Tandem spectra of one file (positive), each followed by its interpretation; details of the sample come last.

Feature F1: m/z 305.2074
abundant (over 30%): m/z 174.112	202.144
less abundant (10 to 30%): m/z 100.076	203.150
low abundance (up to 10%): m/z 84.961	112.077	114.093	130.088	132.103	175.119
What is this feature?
Best ion formula, uncertain: C14H29N2O5+. Retention time: 0.4 min.
Peak assignments: 202.144: C10H20NO3+ | 174.112: C8H16NO3+ | 132.103: C6H14NO2+ | 130.088: C6H12NO2+ | 114.093: C6H12NO+ | 112.077: C6H10NO+ | 100.076: C5H10NO+

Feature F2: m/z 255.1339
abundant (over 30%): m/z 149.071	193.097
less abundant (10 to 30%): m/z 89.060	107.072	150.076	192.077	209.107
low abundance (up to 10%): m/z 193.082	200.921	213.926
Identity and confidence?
C12H19N2O4+; most likely C12H18N2O4 as [M+H]+. No structure assigned. Likely class: Benzene and substituted derivatives. Retention time: 0.7 min.
Candidates for C12H18N2O4 [M+H]+, with the chance of each: Cc1ccc(NC(=O)OCCOCCO)cc1N: 0.18 | Cc1ccc(N)cc1NC(=O)OCCOCCO: 0.13 | other: 0.69
Peak assignments: 193.097: C10H13N2O2+ | 149.071: C8H9N2O+ | 107.072: C4H11O3+ | 89.060: C4H9O2+

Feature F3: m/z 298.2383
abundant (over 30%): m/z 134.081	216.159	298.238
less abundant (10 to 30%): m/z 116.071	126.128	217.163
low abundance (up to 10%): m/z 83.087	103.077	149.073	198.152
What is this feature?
Composition C17H32NO3+; not identified further. Retention time: 2.7 min.
Peak assignments: 298.238: precursor | 216.159: C11H22NO3+ | 134.081: C5H12NO3+ | 126.128: C8H16N+ | 116.071: C5H10NO2+ | 103.077: C5H11O2+ | 83.087: C6H11+

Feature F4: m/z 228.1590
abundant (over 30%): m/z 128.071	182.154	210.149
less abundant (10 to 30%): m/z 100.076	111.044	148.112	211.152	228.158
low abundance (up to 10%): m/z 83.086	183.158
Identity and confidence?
C12H22NO3+; most likely C12H21NO3 as [M+H]+. No structure assigned. Retention time: 3.0 min.
Candidates for C12H21NO3 [M+H]+, with the chance of each: 6-(cyclohexylamino)-6-oxohexanoic acid, O=C(O)CCCCC(=O)NC1CCCCC1: 0.24 | other: 0.76
Peak assignments: 228.158: precursor | 210.149: C12H20NO2+ | 182.154: C11H20NO+ | 148.112: C10H14N+ | 128.071: C6H10NO2+ | 111.044: C6H7O2+ | 100.076: C5H10NO+ | 83.086: C6H11+

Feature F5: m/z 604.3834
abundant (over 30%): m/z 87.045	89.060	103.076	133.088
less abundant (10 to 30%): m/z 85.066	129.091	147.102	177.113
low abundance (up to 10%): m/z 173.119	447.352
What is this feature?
C27H58NO13+; most likely C27H54O13 as [M+NH4]+. No structure assigned. Retention time: 3.3 min.
Candidates for C27H54O13 [M+NH4]+, with the chance of each: CC(C)(C)OC(=O)CCOCCOCCOCCOCCOCCOCCOCCOCCOCCOCCO: 0.29 | C=CCOCCOCCOCCOCCOCCOCCOCCOCCOCCOCCOCCOCCO: 0.14 | COC(=O)CCOCCOCCOCCOCCOCCOCCOCCOCCOCCOCCOC(C)C: 0.08 | other: 0.49
Peak assignments: 177.113: C8H17O4+ | 173.119: C9H17O3+ | 147.102: C7H15O3+ | 133.088: C6H13O3+ | 129.091: C7H13O2+ | 103.076: C5H11O2+ | 89.060: C4H9O2+ | 87.045: C4H7O2+ | 85.066: C5H9O+

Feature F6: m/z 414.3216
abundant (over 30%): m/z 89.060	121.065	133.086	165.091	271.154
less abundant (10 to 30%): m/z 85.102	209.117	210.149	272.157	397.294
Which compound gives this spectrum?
Composition C23H44NO5+; not identified further. Retention time: 6.9 min.
Peak assignments: 397.294: C23H41O5+ | 271.154: C14H23O5+ | 210.149: C12H20NO2+ | 209.117: C12H17O3+ | 165.091: C10H13O2+ | 121.065: C8H9O+ | 85.102: C6H13+

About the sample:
Source: Homo sapiens
Mass spectrometer: Q Exactive
Preparation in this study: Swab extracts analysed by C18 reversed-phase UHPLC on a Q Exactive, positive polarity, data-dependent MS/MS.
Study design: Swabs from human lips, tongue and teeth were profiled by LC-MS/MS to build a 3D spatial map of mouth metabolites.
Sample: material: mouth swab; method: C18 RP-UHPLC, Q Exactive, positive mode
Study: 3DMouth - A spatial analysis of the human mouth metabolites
Tags: Human, Swab, Mouth, Teeth
